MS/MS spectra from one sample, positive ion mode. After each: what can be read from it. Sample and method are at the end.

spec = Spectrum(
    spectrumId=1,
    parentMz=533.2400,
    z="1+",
    peak_list={70.066: (10000, "C4H8N+"), 86.097: (888, "C5H12N+"), 87.056: (684, "C3H7N2O+"), 99.092: 244, 115.087: (749, "C5H11N2O+"), 116.071: (503, "C5H10NO2+"), 120.045: (460, "C7H6NO+"), 120.081: 382, 132.066: 301, 132.102: (501, "C6H14NO2+"), 146.027: (917, "C5H8NO2S+"), 156.077: 247, 160.076: (743, "C10H10NO+"), 166.086: 344, 167.082: (642, "C8H11N2O2+"), 175.123: (412, "C11H15N2+"), 180.088: (402, "C7H10N5O+"), 191.049: 936, 201.124: (490, "C9H17N2O3+"), 207.111: 471, 212.092: 525, 229.119: 676, 229.156: 279, 237.123: 295, 246.146: (674, "C10H20N3O4+"), 247.130: 338, 281.124: 866, 282.108: (576, "C12H16N3O5+"), 288.101: 2839, 305.091: 253, 326.137: 269, 357.181: 2881, 402.146: (429, "C15H24N5O6S+"), 403.129: (419, "C15H23N4O7S+"), 436.187: (500, "C16H30N5O7S+ loss of C5H7NO"), 533.238: (2289, "C21H37N6O8S+ precursor")}
)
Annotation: C21H37N6O8S+; most likely C21H36N6O8S as [M+H]+. No structure assigned. tR 0.7 min.

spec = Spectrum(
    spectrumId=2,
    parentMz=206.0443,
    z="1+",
    peak_list={58.066: 2866, 69.034: 304, 72.081: 463, 81.034: (2756, "C5H5O+"), 84.081: 213, 85.029: 347, 86.006: 454, 103.054: 257, 107.049: 246, 108.045: (374, "C6H6NO+ loss of C4H2O3"), 118.065: 251, 119.060: 257, 120.081: 217, 122.060: 214, 129.055: 984, 131.049: (2432, "C9H7O+ loss of CHNO3"), 132.012: 568, 132.044: (386, "C8H6NO+ loss of C2H2O3"), 132.081: 215, 136.076: 231, 146.060: 1049, 147.045: 285, 159.092: 225, 159.117: 273, 160.043: 1384, 160.076: 2668, 160.097: 463, 160.113: 263, 162.103: 812, 163.075: 360, 178.050: (9160, "C9H8NO3+ loss of CO"), 179.054: 300, 187.087: 515, 188.070: 1316, 189.074: 271, 206.045: (10000, "C10H8NO4+ precursor")}
)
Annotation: Composition C10H8NO4+; not identified further. tR 0.7 min.
Structure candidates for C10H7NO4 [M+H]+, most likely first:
  xanthurenic acid, O=C(O)c1cc(O)c2cccc(O)c2n1 (26%)
  none of these (74%)

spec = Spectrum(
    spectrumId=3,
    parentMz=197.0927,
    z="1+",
    peak_list={81.034: (658, "C5H5O+"), 81.070: 321, 84.081: (1013, "C5H10N+"), 87.044: 323, 95.060: (579, "C5H7N2+"), 95.086: (462, "C7H11+"), 98.060: 239, 109.076: (4509, "C6H9N2+ loss of C3H4O3"), 111.044: (442, "C6H7O2+ loss of C3H6N2O"), 112.039: (1192, "C5H6NO2+ loss of C4H7NO"), 121.029: (10000, "C7H5O2+ loss of C2H8N2O"), 122.032: 2517, 123.092: (562, "C7H11N2+ loss of C2H2O3"), 125.071: 304, 130.086: (547, "C6H12NO2+ loss of C3HNO"), 133.076: (591, "C8H9N2+ loss of CH2O2 + H2O"), 134.096: 3630, 136.076: (786, "C8H10NO+ loss of CH3NO2"), 137.060: 304, 140.034: (5093, "C6H6NO3+ loss of C3H7N"), 150.008: 353, 150.066: 773, 150.091: 472, 151.050: (2751, "C7H7N2O2+ loss of C2H6O"), 151.087: (9321, "C8H11N2O+ loss of CH2O2"), 152.071: 280, 152.090: 351, 152.107: 266, 154.086: 283, 161.071: (430, "C9H9N2O+ loss of 2 H2O"), 178.086: 290, 179.082: (1564, "C9H11N2O2+ loss of H2O"), 179.118: 282, 180.066: 307, 180.101: 356, 197.092: (5513, "C9H13N2O3+ precursor")}
)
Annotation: Composition C9H13N2O3+; not identified further. tR 1.1 min.

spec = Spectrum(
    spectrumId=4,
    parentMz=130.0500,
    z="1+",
    peak_list={55.055: (3452, "C4H7+ loss of CHNO3"), 56.050: (1946, "C3H6N+ loss of C2H2O3"), 56.058: 253, 56.965: 113, 59.050: 158, 60.045: 197, 67.055: 135, 69.034: (5112, "C4H5O+ loss of CH3NO2"), 69.070: 214, 70.037: 439, 71.050: 179, 79.055: 366, 83.049: 1866, 83.060: 388, 83.086: 249, 84.045: (10000, "C4H6NO+ loss of CH2O2"), 84.081: 168, 85.011: 110, 85.048: 218, 87.004: 134, 87.027: 150, 87.044: 244, 88.039: (1428, "C3H6NO2+ loss of C2H2O"), 101.042: 129, 101.060: 193, 103.054: 272, 111.044: 1515, 112.048: 167, 113.042: 338, 130.050: (2854, "C5H8NO3+ precursor")}
)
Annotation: Composition C5H8NO3+; not identified further. tR 1.1 min.

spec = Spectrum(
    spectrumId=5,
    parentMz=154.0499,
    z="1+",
    peak_list={72.937: 100, 79.054: 132, 80.050: 208, 81.070: 420, 93.070: 275, 95.013: 218, 95.049: 112, 96.016: 210, 96.045: 115, 97.048: 111, 107.049: 174, 107.086: 210, 108.045: 350, 109.065: 403, 109.076: 492, 110.060: 144, 111.044: 117, 112.051: 5195, 113.054: 115, 113.964: 200, 125.071: 1111, 126.055: (422, "C6H8NO2+ loss of CO"), 126.075: 158, 126.091: 138, 127.050: 197, 130.052: 110, 131.974: 106, 136.039: (10000, "C7H6NO2+ loss of H2O"), 136.075: 290, 137.043: 387, 137.060: 198, 137.107: 219, 154.050: (8662, "C7H8NO3+ precursor")}
)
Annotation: C7H8NO3+; most likely C7H7NO3 as [M+H]+. No structure assigned. tR 0.6 min.

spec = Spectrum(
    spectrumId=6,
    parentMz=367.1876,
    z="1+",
    peak_list={58.066: (10000, "C3H8N+"), 81.034: 201, 85.029: (483, "C4H5O2+"), 110.071: 221, 114.066: 534, 120.081: (1075, "C8H10N+"), 123.079: 190, 130.065: 317, 136.062: 337, 136.076: 267, 144.081: 394, 146.060: 374, 156.081: 289, 160.076: (6196, "C10H10NO+"), 161.079: 317, 182.081: 302, 184.134: 248, 188.071: (640, "C11H10NO2+"), 190.086: (606, "C11H12NO2+"), 191.081: (1111, "C10H11N2O2+"), 191.118: (740, "C11H15N2O+"), 192.065: (562, "C10H10NO3+"), 202.086: 195, 205.134: (421, "C12H17N2O+"), 206.045: (550, "C10H8NO4+"), 221.103: 185, 229.097: 594, 230.081: 373, 235.083: 302, 235.108: (1281, "C12H15N2O3+"), 236.078: 530, 247.108: 229, 322.128: (1132, "C16H20NO6+ loss of C2H7N"), 332.111: 278, 349.140: 277, 367.188: (1735, "C18H27N2O6+ precursor")}
)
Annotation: C18H27N2O6+; most likely C18H26N2O6 as [M+H]+. No structure assigned. tR 0.8 min.
Structure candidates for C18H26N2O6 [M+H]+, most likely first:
  CN(C)CCc1c[nH]c2ccc(OC3OC(CO)C(O)C(O)C3O)cc12 (21%)
  CN(C)CCc1c[nH]c2cc(OC3OC(CO)C(O)C(O)C3O)ccc12 (11%)
  CN(C)CCc1c[nH]c2c(OC3OC(CO)C(O)C(O)C3O)cccc12 (5%)
  CN(C)CCc1c[nH]c2cccc(OC3(CO)OC(CO)C(O)C3O)c12 (3%)
  none of these (60%)

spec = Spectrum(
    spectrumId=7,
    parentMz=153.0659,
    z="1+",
    peak_list={57.070: (528, "C4H9+ loss of C3N2O2"), 66.034: 340, 67.055: 162, 69.070: 152, 79.054: 283, 80.050: 357, 81.070: 220, 91.054: 134, 93.070: 685, 95.013: (1088, "C5H3O2+ loss of C2H6N2"), 95.086: 255, 96.016: 123, 96.044: (2534, "C5H6NO+ loss of C2H3NO"), 97.048: 205, 97.065: 253, 106.065: 125, 107.049: 530, 107.060: (454, "C6H7N2+ loss of CH2O2"), 107.086: 790, 108.045: 324, 109.076: (2781, "C6H9N2+ loss of CO2"), 109.101: 572, 110.060: 268, 111.044: 169, 111.080: 178, 124.039: 248, 124.076: 134, 125.071: (7041, "C6H9N2O+ loss of CO"), 126.075: 248, 130.052: 787, 135.055: 206, 135.080: 151, 135.117: 432, 136.039: (10000, "C7H6NO2+ loss of NH3"), 139.057: 294, 153.066: (3542, "C7H9N2O2+ precursor")}
)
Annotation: C7H9N2O2+; most likely C7H8N2O2 as [M+H]+. No structure assigned. tR 0.7 min.

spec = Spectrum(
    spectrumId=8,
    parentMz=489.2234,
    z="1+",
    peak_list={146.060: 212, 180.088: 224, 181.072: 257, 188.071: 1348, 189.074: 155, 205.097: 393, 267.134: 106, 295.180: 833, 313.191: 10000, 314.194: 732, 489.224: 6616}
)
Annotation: Not annotated. tR 1.0 min.

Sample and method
Organism or sample type: Homo sapiens
Acquired on: Q Exactive
Study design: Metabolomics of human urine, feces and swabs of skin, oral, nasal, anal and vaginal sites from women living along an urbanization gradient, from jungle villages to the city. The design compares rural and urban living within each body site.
Sample: extract: methanol; material: urine; method: C18 positive ESI, Q Exactive; clinical group: healthy
Dataset: Amerindians UrbanizationGradient
